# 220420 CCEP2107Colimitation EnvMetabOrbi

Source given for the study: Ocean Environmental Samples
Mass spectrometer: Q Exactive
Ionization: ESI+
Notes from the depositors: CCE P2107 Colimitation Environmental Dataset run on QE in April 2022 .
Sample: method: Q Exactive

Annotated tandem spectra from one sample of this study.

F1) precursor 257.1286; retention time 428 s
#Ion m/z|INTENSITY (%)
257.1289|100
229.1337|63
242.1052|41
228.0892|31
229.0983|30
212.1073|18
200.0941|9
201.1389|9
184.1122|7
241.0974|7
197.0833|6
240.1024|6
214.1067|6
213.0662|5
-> Ion formula C15H17N2O2+; adduct and structure open. (p = 1.00).
Fragment ions: 257.1289 = precursor | 242.1052 = C14H14N2O2+• | 241.0974 = C14H13N2O2+ | 240.1024 = C15H14NO2+ | 229.1337 = C14H17N2O+ | 229.0983 = C13H13N2O2+ | 228.0892 = C13H12N2O2+• | 213.0662 = C12H9N2O2+ | 212.1073 = C14H14NO+ | 201.1389 = C13H17N2+ | 200.0941 = C12H12N2O+• | 184.1122 = C13H14N+

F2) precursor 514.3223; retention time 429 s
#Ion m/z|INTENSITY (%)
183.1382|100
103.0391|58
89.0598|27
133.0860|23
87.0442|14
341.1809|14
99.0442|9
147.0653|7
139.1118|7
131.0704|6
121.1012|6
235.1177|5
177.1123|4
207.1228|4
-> Ion C23H48NO11+, likely [M+NH4]+ of C23H44O11; structure open. (p = 0.95).
Fragment ions: 341.1809 = C14H29O9+ | 235.1177 = C10H19O6+ | 183.1382 = C11H19O2+ | 147.0653 = C6H11O4+ | 139.1118 = C9H15O+ | 133.0860 = C6H13O3+ | 131.0704 = C6H11O3+ | 103.0391 = C4H7O3+ | 99.0442 = C5H7O2+ | 89.0598 = C4H9O2+ | 87.0442 = C4H7O2+

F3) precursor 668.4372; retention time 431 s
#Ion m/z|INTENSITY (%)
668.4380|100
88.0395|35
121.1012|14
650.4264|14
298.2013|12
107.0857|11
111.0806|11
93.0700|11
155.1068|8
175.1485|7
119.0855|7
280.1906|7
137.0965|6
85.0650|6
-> Ion formula C36H62NO10+; adduct and structure open. (p = 0.99).
Fragment ions: 668.4380 = precursor | 650.4264 = C36H60NO9+ | 298.2013 = C16H28NO4+ | 280.1906 = C16H26NO3+ | 175.1485 = C13H19+ | 155.1068 = C9H15O2+ | 137.0965 = C9H13O+ | 119.0855 = C9H11+ | 111.0806 = C7H11O+ | 107.0857 = C8H11+ | 93.0700 = C7H9+ | 88.0395 = C3H6NO2+ | 85.0650 = C5H9O+

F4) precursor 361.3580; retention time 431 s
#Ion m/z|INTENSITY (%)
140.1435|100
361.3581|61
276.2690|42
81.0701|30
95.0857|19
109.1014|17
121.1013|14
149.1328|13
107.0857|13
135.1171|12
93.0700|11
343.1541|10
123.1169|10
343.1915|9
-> Ion C24H45N2+, likely [M+H]+ of C24H44N2; structure open. (p = 0.94).
Fragment ions: 361.3581 = precursor | 276.2690 = C19H34N+ | 149.1328 = C11H17+ | 140.1435 = C9H18N+ | 135.1171 = C10H15+ | 123.1169 = C9H15+ | 109.1014 = C8H13+ | 107.0857 = C8H11+ | 95.0857 = C7H11+ | 93.0700 = C7H9+ | 81.0701 = C6H9+

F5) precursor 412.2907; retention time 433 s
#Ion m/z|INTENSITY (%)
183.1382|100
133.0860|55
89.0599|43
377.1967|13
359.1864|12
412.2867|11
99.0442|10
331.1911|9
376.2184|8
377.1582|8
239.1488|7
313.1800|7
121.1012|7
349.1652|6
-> Ion C19H42NO8+, likely [M+NH4]+ of C19H38O8; structure open. (p = 0.95).
Fragment ions: 412.2867 = precursor | 239.1488 = C10H23O6+ | 183.1382 = C11H19O2+ | 133.0860 = C6H13O3+ | 99.0442 = C5H7O2+ | 89.0599 = C4H9O2+

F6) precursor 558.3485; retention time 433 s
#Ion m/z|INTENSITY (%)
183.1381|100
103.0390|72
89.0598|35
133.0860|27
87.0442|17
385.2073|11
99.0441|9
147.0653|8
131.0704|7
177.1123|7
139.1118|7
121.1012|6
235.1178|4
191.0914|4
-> Ion C25H52NO12+, likely [M+NH4]+ of C25H48O12; structure open. (p = 0.98).
Fragment ions: 385.2073 = C16H33O10+ | 235.1178 = C10H19O6+ | 183.1381 = C11H19O2+ | 177.1123 = C8H17O4+ | 147.0653 = C6H11O4+ | 139.1118 = C9H15O+ | 133.0860 = C6H13O3+ | 131.0704 = C6H11O3+ | 103.0390 = C4H7O3+ | 99.0441 = C5H7O2+ | 89.0598 = C4H9O2+ | 87.0442 = C4H7O2+

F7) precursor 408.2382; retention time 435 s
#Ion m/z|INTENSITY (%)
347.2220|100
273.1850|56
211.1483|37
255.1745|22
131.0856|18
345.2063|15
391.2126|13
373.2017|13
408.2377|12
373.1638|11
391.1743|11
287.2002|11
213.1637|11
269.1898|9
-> Ion C22H34NO6+, likely [M+NH4]+ of C22H30O6; structure open. (p = 0.98).
Fragment ions: 408.2377 = precursor | 391.2126 = C22H31O6+ | 373.2017 = C22H29O5+ | 347.2220 = C21H31O4+ | 345.2063 = C21H29O4+ | 287.2002 = C19H27O2+ | 273.1850 = C18H25O2+ | 269.1898 = C19H25O+ | 255.1745 = C18H23O+ | 213.1637 = C16H21+ | 211.1483 = C16H19+ | 131.0856 = C10H11+

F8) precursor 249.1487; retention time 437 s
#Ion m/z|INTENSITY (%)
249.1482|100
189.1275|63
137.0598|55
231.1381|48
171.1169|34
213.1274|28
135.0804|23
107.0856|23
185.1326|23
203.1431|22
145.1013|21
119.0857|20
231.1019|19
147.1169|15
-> Ion C15H21O3+, likely [M+H]+ of C15H20O3; structure open. (p = 0.79).
Fragment ions: 249.1482 = precursor | 231.1381 = C15H19O2+ | 213.1274 = C15H17O+ | 203.1431 = C14H19O+ | 189.1275 = C13H17O+ | 185.1326 = C14H17+ | 171.1169 = C13H15+ | 147.1169 = C11H15+ | 145.1013 = C11H13+ | 137.0598 = C8H9O2+ | 135.0804 = C9H11O+ | 119.0857 = C9H11+ | 107.0856 = C8H11+

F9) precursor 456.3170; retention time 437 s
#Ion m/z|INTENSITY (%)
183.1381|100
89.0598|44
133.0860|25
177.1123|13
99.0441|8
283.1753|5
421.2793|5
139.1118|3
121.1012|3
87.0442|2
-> Ion C21H46NO9+, likely [M+NH4]+ of C21H42O9; structure open. Class: Fatty Acyls. (p = 0.97).
Fragment ions: 421.2793 = C21H41O8+ | 283.1753 = C12H27O7+ | 183.1381 = C11H19O2+ | 177.1123 = C8H17O4+ | 133.0860 = C6H13O3+ | 99.0441 = C5H7O2+ | 89.0598 = C4H9O2+

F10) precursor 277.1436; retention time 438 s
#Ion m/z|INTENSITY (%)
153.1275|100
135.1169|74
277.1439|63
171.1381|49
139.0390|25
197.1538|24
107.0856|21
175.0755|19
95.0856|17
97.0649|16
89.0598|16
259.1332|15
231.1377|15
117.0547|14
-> Ion formula C16H21O4+; adduct and structure open. (p = 0.99).
Fragment ions: 277.1439 = precursor | 259.1332 = C16H19O3+ | 231.1377 = C15H19O2+ | 175.0755 = C11H11O2+ | 153.1275 = C10H17O+ | 139.0390 = C7H7O3+ | 135.1169 = C10H15+ | 117.0547 = C5H9O3+ | 107.0856 = C8H11+ | 97.0649 = C6H9O+ | 95.0856 = C7H11+

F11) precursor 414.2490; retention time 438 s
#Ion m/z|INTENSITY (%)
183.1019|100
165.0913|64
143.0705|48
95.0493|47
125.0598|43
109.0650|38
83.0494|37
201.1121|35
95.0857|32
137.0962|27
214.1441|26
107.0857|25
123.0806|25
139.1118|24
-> Ion formula C21H36NO7+; adduct and structure open. (p = 1.00).
Fragment ions: 214.1441 = C11H20NO3+ | 201.1121 = C10H17O4+ | 183.1019 = C10H15O3+ | 165.0913 = C10H13O2+ | 143.0705 = C7H11O3+ | 139.1118 = C9H15O+ | 137.0962 = C9H13O+ | 125.0598 = C7H9O2+ | 123.0806 = C8H11O+ | 109.0650 = C7H9O+ | 107.0857 = C8H11+ | 95.0857 = C7H11+ | 95.0493 = C6H7O+ | 83.0494 = C5H7O+

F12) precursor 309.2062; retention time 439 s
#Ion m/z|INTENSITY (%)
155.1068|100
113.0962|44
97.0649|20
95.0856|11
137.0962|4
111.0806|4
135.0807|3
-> Ion formula C18H29O4+; adduct and structure open. (p = 0.99).
Fragment ions: 155.1068 = C9H15O2+ | 113.0962 = C7H13O+ | 97.0649 = C6H9O+ | 95.0856 = C7H11+

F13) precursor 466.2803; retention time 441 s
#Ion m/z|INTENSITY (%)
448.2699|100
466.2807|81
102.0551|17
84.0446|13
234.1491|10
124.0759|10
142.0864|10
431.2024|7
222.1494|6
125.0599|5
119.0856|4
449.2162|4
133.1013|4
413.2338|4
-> Ion formula C25H40NO7+; adduct and structure open. (p = 1.00).
Fragment ions: 466.2807 = precursor | 448.2699 = C25H38NO6+ | 234.1491 = C14H20NO2+ | 222.1494 = C13H20NO2+ | 142.0864 = C7H12NO2+ | 125.0599 = C7H9O2+ | 124.0759 = C7H10NO+ | 119.0856 = C9H11+ | 102.0551 = C4H8NO2+ | 84.0446 = C4H6NO+

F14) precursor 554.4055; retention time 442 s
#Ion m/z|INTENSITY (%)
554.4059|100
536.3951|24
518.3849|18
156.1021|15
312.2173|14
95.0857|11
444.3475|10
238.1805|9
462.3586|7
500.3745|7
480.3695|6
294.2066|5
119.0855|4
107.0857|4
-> Ion C31H56NO7+, likely [M+H]+ of C31H55NO7; structure open. (p = 0.89).
Fragment ions: 554.4059 = precursor | 536.3951 = C31H54NO6+ | 518.3849 = C31H52NO5+ | 500.3745 = C31H50NO4+ | 480.3695 = C28H50NO5+ | 462.3586 = C28H48NO4+ | 444.3475 = C28H46NO3+ | 312.2173 = C17H30NO4+ | 294.2066 = C17H28NO3+ | 238.1805 = C14H24NO2+ | 156.1021 = C8H14NO2+ | 119.0855 = C9H11+ | 107.0857 = C8H11+ | 95.0857 = C7H11+

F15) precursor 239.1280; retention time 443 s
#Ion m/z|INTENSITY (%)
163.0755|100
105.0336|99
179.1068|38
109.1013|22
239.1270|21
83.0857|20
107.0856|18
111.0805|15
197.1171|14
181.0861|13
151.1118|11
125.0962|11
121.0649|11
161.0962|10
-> Ion C13H19O4+, likely [M+H]+ of C13H18O4; structure open. Class: Benzene and substituted derivatives. (p = 0.97).
Fragment ions: 239.1270 = precursor | 197.1171 = C11H17O3+ | 181.0861 = C10H13O3+ | 179.1068 = C11H15O2+ | 163.0755 = C10H11O2+ | 161.0962 = C11H13O+ | 151.1118 = C10H15O+ | 125.0962 = C8H13O+ | 121.0649 = C8H9O+ | 111.0805 = C7H11O+ | 109.1013 = C8H13+ | 107.0856 = C8H11+ | 105.0336 = C7H5O+ | 83.0857 = C6H11+

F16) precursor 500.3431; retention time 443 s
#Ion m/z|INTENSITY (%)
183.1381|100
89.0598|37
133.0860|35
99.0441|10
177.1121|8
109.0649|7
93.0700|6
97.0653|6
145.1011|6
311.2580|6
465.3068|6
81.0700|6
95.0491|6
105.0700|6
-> Ion C23H50NO10+, likely [M+NH4]+ of C23H46O10; structure open. Class: Fatty Acyls. (p = 0.95).
Fragment ions: 465.3068 = C23H45O9+ | 183.1381 = C11H19O2+ | 177.1121 = C8H17O4+ | 145.1011 = C11H13+ | 133.0860 = C6H13O3+ | 109.0649 = C7H9O+ | 105.0700 = C8H9+ | 99.0441 = C5H7O2+ | 97.0653 = C6H9O+ | 95.0491 = C6H7O+ | 93.0700 = C7H9+ | 89.0598 = C4H9O2+ | 81.0700 = C6H9+

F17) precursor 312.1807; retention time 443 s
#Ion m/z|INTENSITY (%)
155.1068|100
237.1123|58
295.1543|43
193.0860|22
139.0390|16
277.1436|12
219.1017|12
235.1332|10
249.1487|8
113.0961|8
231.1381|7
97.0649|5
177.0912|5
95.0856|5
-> Ion C16H26NO5+, likely [M+NH4]+ of C16H22O5; structure open. (p = 0.99).
Fragment ions: 295.1543 = C16H23O5+ | 277.1436 = C16H21O4+ | 249.1487 = C15H21O3+ | 237.1123 = C13H17O4+ | 235.1332 = C14H19O3+ | 231.1381 = C15H19O2+ | 219.1017 = C13H15O3+ | 193.0860 = C11H13O3+ | 177.0912 = C11H13O2+ | 155.1068 = C9H15O2+ | 139.0390 = C7H7O3+ | 113.0961 = C7H13O+ | 97.0649 = C6H9O+ | 95.0856 = C7H11+

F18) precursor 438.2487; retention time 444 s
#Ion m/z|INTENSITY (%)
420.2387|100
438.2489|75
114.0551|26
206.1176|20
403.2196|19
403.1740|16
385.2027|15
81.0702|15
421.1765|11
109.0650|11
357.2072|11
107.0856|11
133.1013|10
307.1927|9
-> Ion formula probably C23H36NO7+. (p = 0.75).
Fragment ions: 438.2489 = precursor | 420.2387 = C23H34NO6+ | 357.2072 = C22H29O4+ | 206.1176 = C12H16NO2+ | 133.1013 = C10H13+ | 114.0551 = C5H8NO2+ | 109.0650 = C7H9O+ | 107.0856 = C8H11+ | 81.0702 = C6H9+

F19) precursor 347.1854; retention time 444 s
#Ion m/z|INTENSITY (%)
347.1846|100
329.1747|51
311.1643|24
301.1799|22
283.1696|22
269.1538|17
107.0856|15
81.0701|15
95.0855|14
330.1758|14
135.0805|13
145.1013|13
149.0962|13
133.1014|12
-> Ion formula C20H27O5+; adduct and structure open. (p = 1.00).
Fragment ions: 347.1846 = precursor | 329.1747 = C20H25O4+ | 311.1643 = C20H23O3+ | 301.1799 = C19H25O3+ | 283.1696 = C19H23O2+ | 269.1538 = C18H21O2+ | 149.0962 = C10H13O+ | 145.1013 = C11H13+ | 135.0805 = C9H11O+ | 133.1014 = C10H13+ | 107.0856 = C8H11+ | 95.0855 = C7H11+ | 81.0701 = C6H9+

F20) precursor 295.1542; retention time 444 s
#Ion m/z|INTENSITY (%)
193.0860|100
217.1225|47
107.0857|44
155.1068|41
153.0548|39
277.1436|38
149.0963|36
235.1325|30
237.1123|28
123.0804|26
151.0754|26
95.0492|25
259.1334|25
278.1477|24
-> Ion formula C16H23O5+; adduct and structure open. (p = 1.00).
Fragment ions: 277.1436 = C16H21O4+ | 259.1334 = C16H19O3+ | 237.1123 = C13H17O4+ | 235.1325 = C14H19O3+ | 217.1225 = C14H17O2+ | 193.0860 = C11H13O3+ | 155.1068 = C9H15O2+ | 153.0548 = C8H9O3+ | 151.0754 = C9H11O2+ | 149.0963 = C10H13O+ | 123.0804 = C8H11O+ | 107.0857 = C8H11+ | 95.0492 = C6H7O+

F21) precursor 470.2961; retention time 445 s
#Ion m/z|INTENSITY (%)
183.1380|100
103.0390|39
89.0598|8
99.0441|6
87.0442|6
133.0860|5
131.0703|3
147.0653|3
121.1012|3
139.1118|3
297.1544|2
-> Ion C21H44NO10+, likely [M+NH4]+ of C21H40O10; structure open. (p = 0.90).
Fragment ions: 183.1380 = C11H19O2+ | 133.0860 = C6H13O3+ | 103.0390 = C4H7O3+ | 99.0441 = C5H7O2+ | 89.0598 = C4H9O2+ | 87.0442 = C4H7O2+

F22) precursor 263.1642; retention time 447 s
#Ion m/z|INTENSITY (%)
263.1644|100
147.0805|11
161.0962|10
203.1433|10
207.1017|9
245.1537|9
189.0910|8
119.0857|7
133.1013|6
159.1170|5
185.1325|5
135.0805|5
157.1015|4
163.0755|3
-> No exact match. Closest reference: Terrecyclic Acid, C=C1C(=O)CC2C3CCC(C(=O)O)C12CC3(C)C ([M+H]+ 249.1485), shifted by +14.0157 (+CH2). 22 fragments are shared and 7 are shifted. Ion C16H23O3+, neutral C16H22O3. The formula is firmer than the structure.
Fragment ions: 263.1644 = precursor | 245.1537 = C16H21O2+ | 207.1017 = C12H15O3+ | 203.1433 = C14H19O+ | 189.0910 = C12H13O2+ | 185.1325 = C14H17+ | 161.0962 = C11H13O+ | 159.1170 = C12H15+ | 157.1015 = C12H13+ | 147.0805 = C10H11O+ | 133.1013 = C10H13+ | 119.0857 = C9H11+

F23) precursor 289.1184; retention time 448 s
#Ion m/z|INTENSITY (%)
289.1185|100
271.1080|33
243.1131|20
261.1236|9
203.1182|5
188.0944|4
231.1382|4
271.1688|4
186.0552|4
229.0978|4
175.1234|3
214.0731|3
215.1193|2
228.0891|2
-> Ion C15H17N2O4+, likely [M+H]+ of C15H16N2O4; structure open. (p = 0.97).
Fragment ions: 289.1185 = precursor | 271.1080 = C15H15N2O3+ | 261.1236 = C14H17N2O3+ | 243.1131 = C14H15N2O2+ | 229.0978 = C13H13N2O2+ | 203.1182 = C12H15N2O+ | 188.0944 = C11H12N2O+• | 186.0552 = C11H8NO2+ | 175.1234 = C11H15N2+

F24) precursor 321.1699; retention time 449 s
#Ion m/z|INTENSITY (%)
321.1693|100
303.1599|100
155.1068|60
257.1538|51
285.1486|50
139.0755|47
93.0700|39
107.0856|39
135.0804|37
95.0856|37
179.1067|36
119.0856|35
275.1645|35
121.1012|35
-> Ion formula C18H25O5+; adduct and structure open. (p = 0.99).
Fragment ions: 321.1693 = precursor | 303.1599 = C18H23O4+ | 285.1486 = C18H21O3+ | 275.1645 = C17H23O3+ | 257.1538 = C17H21O2+ | 179.1067 = C11H15O2+ | 155.1068 = C9H15O2+ | 139.0755 = C8H11O2+ | 135.0804 = C9H11O+ | 119.0856 = C9H11+ | 107.0856 = C8H11+ | 95.0856 = C7H11+ | 93.0700 = C7H9+

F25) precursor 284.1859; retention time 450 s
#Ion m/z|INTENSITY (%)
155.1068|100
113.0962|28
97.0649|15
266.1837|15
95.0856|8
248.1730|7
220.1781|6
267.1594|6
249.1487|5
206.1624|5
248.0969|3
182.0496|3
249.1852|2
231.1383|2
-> Ion C15H26NO4+, likely [M+NH4]+ of C15H22O4; structure open. (p = 0.95).
Fragment ions: 267.1594 = C15H23O4+ | 249.1487 = C15H21O3+ | 155.1068 = C9H15O2+ | 113.0962 = C7H13O+ | 97.0649 = C6H9O+ | 95.0856 = C7H11+

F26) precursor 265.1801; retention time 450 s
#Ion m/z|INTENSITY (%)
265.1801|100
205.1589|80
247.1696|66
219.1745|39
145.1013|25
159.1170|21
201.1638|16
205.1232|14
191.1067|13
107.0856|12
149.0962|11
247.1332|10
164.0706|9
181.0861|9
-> Ion formula C16H25O3+; adduct and structure open. (p = 1.00).
Fragment ions: 265.1801 = precursor | 247.1696 = C16H23O2+ | 219.1745 = C15H23O+ | 205.1589 = C14H21O+ | 205.1232 = C13H17O2+ | 201.1638 = C15H21+ | 191.1067 = C12H15O2+ | 181.0861 = C10H13O3+ | 159.1170 = C12H15+ | 149.0962 = C10H13O+ | 145.1013 = C11H13+ | 107.0856 = C8H11+

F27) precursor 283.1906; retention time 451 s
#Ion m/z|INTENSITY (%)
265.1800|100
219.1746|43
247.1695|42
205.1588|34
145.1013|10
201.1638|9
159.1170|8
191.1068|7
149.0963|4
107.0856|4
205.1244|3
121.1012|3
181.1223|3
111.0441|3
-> Ion C16H27O4+, likely [M+H]+ of C16H26O4; structure open. (p = 0.98).
Fragment ions: 265.1800 = C16H25O3+ | 247.1695 = C16H23O2+ | 219.1746 = C15H23O+ | 205.1588 = C14H21O+ | 201.1638 = C15H21+ | 149.0963 = C10H13O+ | 145.1013 = C11H13+

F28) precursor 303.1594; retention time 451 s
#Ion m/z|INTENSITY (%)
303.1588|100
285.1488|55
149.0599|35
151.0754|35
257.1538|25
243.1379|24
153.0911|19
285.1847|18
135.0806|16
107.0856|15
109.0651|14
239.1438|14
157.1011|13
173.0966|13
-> Ion formula C18H23O4+; adduct and structure open. (p = 1.00).
Fragment ions: 303.1588 = precursor | 285.1488 = C18H21O3+ | 257.1538 = C17H21O2+ | 243.1379 = C16H19O2+ | 239.1438 = C17H19O+ | 173.0966 = C12H13O+ | 157.1011 = C12H13+ | 153.0911 = C9H13O2+ | 151.0754 = C9H11O2+ | 149.0599 = C9H9O2+ | 135.0806 = C9H11O+ | 109.0651 = C7H9O+ | 107.0856 = C8H11+

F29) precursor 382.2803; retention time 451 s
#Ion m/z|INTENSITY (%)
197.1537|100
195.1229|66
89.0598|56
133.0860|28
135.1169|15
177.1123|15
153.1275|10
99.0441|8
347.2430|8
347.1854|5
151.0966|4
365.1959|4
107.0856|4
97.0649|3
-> Ion C18H40NO7+, likely [M+NH4]+ of C18H36O7; structure open. (p = 0.93).
Fragment ions: 347.2430 = C18H35O6+ | 197.1537 = C12H21O2+ | 195.1229 = C8H19O5+ | 177.1123 = C8H17O4+ | 153.1275 = C10H17O+ | 135.1169 = C10H15+ | 133.0860 = C6H13O3+ | 99.0441 = C5H7O2+ | 89.0598 = C4H9O2+

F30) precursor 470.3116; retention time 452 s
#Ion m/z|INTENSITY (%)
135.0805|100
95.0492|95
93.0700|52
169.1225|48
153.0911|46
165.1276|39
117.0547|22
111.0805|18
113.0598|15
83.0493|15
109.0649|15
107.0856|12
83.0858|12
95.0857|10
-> Ion formula C25H44NO7+; adduct and structure open. (p = 0.99).
Fragment ions: 169.1225 = C10H17O2+ | 165.1276 = C11H17O+ | 153.0911 = C9H13O2+ | 135.0805 = C9H11O+ | 117.0547 = C5H9O3+ | 113.0598 = C6H9O2+ | 111.0805 = C7H11O+ | 109.0649 = C7H9O+ | 107.0856 = C8H11+ | 95.0857 = C7H11+ | 95.0492 = C6H7O+ | 93.0700 = C7H9+ | 83.0858 = C6H11+ | 83.0493 = C5H7O+

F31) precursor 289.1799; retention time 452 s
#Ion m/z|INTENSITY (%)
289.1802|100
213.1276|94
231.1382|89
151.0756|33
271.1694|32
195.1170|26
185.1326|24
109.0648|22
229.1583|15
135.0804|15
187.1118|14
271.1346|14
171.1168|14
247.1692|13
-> Ion formula C18H25O3+; adduct and structure open. (p = 0.99).
Fragment ions: 289.1802 = precursor | 271.1694 = C18H23O2+ | 247.1692 = C16H23O2+ | 231.1382 = C15H19O2+ | 229.1583 = C16H21O+ | 213.1276 = C15H17O+ | 195.1170 = C15H15+ | 187.1118 = C13H15O+ | 185.1326 = C14H17+ | 171.1168 = C13H15+ | 151.0756 = C9H11O2+ | 135.0804 = C9H11O+ | 109.0648 = C7H9O+

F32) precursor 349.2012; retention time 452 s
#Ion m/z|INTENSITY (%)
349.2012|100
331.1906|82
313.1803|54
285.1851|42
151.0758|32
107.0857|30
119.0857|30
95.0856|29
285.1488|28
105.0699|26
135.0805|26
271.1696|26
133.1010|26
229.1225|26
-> Ion C20H29O5+, likely [M+H]+ of C20H28O5; structure open. (p = 0.87).
Fragment ions: 349.2012 = precursor | 331.1906 = C20H27O4+ | 313.1803 = C20H25O3+ | 285.1851 = C19H25O2+ | 285.1488 = C18H21O3+ | 271.1696 = C18H23O2+ | 229.1225 = C15H17O2+ | 151.0758 = C9H11O2+ | 135.0805 = C9H11O+ | 133.1010 = C10H13+ | 119.0857 = C9H11+ | 107.0857 = C8H11+ | 105.0699 = C8H9+ | 95.0856 = C7H11+

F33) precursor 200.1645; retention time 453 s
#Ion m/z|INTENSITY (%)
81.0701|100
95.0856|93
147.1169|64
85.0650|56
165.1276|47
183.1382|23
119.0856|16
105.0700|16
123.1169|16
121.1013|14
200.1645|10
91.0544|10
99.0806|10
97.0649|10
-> Ion formula C11H22NO2+; adduct and structure open. (p = 0.96).
Fragment ions: 200.1645 = precursor | 183.1382 = C11H19O2+ | 165.1276 = C11H17O+ | 147.1169 = C11H15+ | 123.1169 = C9H15+ | 119.0856 = C9H11+ | 105.0700 = C8H9+ | 99.0806 = C6H11O+ | 97.0649 = C6H9O+ | 95.0856 = C7H11+ | 91.0544 = C7H7+ | 85.0650 = C5H9O+ | 81.0701 = C6H9+
